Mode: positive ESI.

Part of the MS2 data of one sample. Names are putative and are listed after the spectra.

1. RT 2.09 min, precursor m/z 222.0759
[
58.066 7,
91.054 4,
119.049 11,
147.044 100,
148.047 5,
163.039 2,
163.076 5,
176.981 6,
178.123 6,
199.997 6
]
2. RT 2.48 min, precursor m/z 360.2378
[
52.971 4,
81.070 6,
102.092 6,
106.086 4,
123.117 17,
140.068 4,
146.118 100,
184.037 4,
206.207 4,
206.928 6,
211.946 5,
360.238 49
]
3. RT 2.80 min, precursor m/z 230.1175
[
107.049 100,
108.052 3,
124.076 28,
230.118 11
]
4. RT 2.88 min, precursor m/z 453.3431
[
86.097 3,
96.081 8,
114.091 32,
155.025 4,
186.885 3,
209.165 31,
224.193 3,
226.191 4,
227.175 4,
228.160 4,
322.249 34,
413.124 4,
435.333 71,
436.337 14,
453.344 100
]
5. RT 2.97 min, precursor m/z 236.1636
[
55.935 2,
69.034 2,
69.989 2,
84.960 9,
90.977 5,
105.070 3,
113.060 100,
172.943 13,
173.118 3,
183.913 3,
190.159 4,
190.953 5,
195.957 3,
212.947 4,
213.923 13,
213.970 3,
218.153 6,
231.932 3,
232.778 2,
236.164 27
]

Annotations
1 (222.0759): Ion formula C11H12NO4+; adduct and structure open.
Fragment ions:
163.076 C10H11O2+ (loss of CHNO2)
147.044 C9H7O2+ (loss of C2H5NO2)
119.049 C8H7O+
91.054 C7H7+
58.066 C3H8N+
2 (360.2378): Likely formula C18H33NO6 ([M+H]+, ion C18H34NO6+). Confidence 0.92.
Candidates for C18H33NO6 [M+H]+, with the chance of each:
0.04 COC(=O)CCC(=O)OC1CC(C)(C)N(OCC(C)(C)O)C(C)(C)C1
0.03 CC(C)(O)CON1C(C)(C)CC(OC(=O)CCCC(=O)O)CC1(C)C
0.03 CC1(C)CC(O)CC(C)(C)N1CCOCCOC(=O)CCCC(=O)O (in silico)
0.90 none of these
Fragment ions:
360.238 precursor
146.118 C7H16NO2+
123.117 C9H15+
106.086 C4H12NO2+
102.092 C5H12NO+
81.070 C6H9+
3 (230.1175): Ion formula C14H16NO2+; adduct and structure open. Confidence 0.98.
Fragment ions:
230.118 precursor
124.076 C7H10NO+
107.049 C7H7O+
4 (453.3431): Ion formula C24H45N4O4+; adduct and structure open. Confidence 0.98.
Fragment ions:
453.344 precursor
435.333 C24H43N4O3+ (loss of H2O)
322.249 C18H32N3O2+
228.160 C12H22NO3+
227.175 C12H23N2O2+
226.191 C12H24N3O+
209.165 C12H21N2O+
114.091 C6H12NO+
96.081 C6H10N+
86.097 C5H12N+
5 (236.1636): Ion formula C14H22NO2+; adduct and structure open.
Fragment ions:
236.164 precursor
218.153 C14H20NO+ (loss of H2O)
113.060 C6H9O2+
